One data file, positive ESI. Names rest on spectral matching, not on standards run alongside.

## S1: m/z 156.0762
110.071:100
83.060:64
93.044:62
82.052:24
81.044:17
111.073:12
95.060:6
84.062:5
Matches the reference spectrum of histidine. Formula C6H9N3O2, ion [M+H]+, structure NC(Cc1cnc[nH]1)C(=O)O. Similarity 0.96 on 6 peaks. Retention 12 s.
Peak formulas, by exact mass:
81.044: C4H5N2+ (loss of C2H5NO2)
83.060: C4H7N2+ (loss of C2H3NO2)
93.044: C5H5N2+ (loss of CH5NO2)
95.060: C5H7N2+ (loss of CH3NO2)
110.071: C5H8N3+ histidine immonium

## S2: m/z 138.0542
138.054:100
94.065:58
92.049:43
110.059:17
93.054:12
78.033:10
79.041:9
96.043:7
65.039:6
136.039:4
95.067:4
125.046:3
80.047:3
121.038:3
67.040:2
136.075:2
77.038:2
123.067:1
Ion formula C7H8NO2+; adduct and structure open. Class: Pyridines and derivatives. Retention 16 s.
Peak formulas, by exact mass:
65.039: C5H5+ (loss of C2H3NO2)
78.033: C5H4N+ (loss of C2H4O2)
79.041: C5H5N+•
92.049: C6H6N+ (loss of CH2O2)
94.065: C6H8N+ (loss of CO2)
96.043: C5H6NO+ (loss of C2H2O)
110.059: C6H8NO+ (loss of CO)
138.054: C7H8NO2+ (precursor)

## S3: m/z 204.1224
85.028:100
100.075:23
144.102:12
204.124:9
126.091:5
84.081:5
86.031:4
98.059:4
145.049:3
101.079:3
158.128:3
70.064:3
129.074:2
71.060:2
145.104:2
Ion formula C9H18NO4+; adduct and structure open. Retention 18 s.
Peak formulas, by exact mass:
84.081: C5H10N+
85.028: C4H5O2+
100.075: C5H10NO+
126.091: C7H12NO+ (loss of C2H6O3)
144.102: C7H14NO2+ (loss of C2H4O2)
204.124: C9H18NO4+ (precursor)

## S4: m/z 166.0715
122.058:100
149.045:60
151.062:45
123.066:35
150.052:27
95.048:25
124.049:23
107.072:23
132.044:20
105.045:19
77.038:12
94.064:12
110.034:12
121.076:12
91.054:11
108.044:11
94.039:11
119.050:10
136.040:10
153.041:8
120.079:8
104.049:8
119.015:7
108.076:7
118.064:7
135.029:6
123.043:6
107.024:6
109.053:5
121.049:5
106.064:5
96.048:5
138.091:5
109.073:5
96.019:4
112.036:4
Likely formula C6H7N5O ([M+H]+, ion C6H8N5O+). Retention 20 s.
Possible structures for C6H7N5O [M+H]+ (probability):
1-Methylguanine, Cn1c(N)nc2nc[nH]c2c1=O 0.08
7-MeG, Cn1cnc2nc(N)nc(O)c21 0.07
9-Methylguanine, Cn1cnc2c(O)nc(N)nc21 0.03
none of these 0.82
Peak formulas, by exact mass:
94.039: C4H4N3+ (loss of C2H4N2O)
96.019: C3H2N3O+ (loss of C3H6N2)
107.024: C5H3N2O+ (loss of CH5N3)
110.034: C4H4N3O+ (loss of C2H4N2)
121.049: C5H5N4+ (loss of CH3NO)
122.058: C5H6N4+•
123.066: C5H7N4+ (loss of HNCO)
124.049: C5H6N3O+ (loss of CH2N2)
132.044: C6H4N4+•
135.029: C5H3N4O+ (loss of CH5N)
149.045: C6H5N4O+ (loss of NH3)
150.052: C6H6N4O+•

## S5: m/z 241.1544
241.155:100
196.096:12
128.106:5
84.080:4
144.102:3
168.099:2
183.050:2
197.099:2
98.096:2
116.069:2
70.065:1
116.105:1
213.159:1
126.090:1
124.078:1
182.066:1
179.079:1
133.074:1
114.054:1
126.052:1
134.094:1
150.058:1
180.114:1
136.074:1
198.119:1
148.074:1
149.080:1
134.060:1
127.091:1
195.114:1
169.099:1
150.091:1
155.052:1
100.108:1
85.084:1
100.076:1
Ion formula C12H21N2O3+; adduct and structure open. Retention 21 s.
Peak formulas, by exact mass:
70.065: C4H8N+
84.080: C5H10N+
98.096: C6H12N+
100.076: C5H10NO+
114.054: C5H8NO2+
116.069: C5H10NO2+
126.090: C7H12NO+
128.106: C7H14NO+
144.102: C7H14NO2+ (loss of C5H7NO)
148.074: C9H10NO+ (loss of C3H11NO2)
150.091: C9H12NO+ (loss of C3H9NO2)
196.096: C10H14NO3+ (loss of C2H7N)
213.159: C11H21N2O2+ (loss of CO)
241.155: C12H21N2O3+ (precursor)

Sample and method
Source: Homo sapiens
MS platform: maXis
Sample metadata: material: urine; treatment: shipping simulation
Study: Urine Storage Study 5.16.22
MassIVE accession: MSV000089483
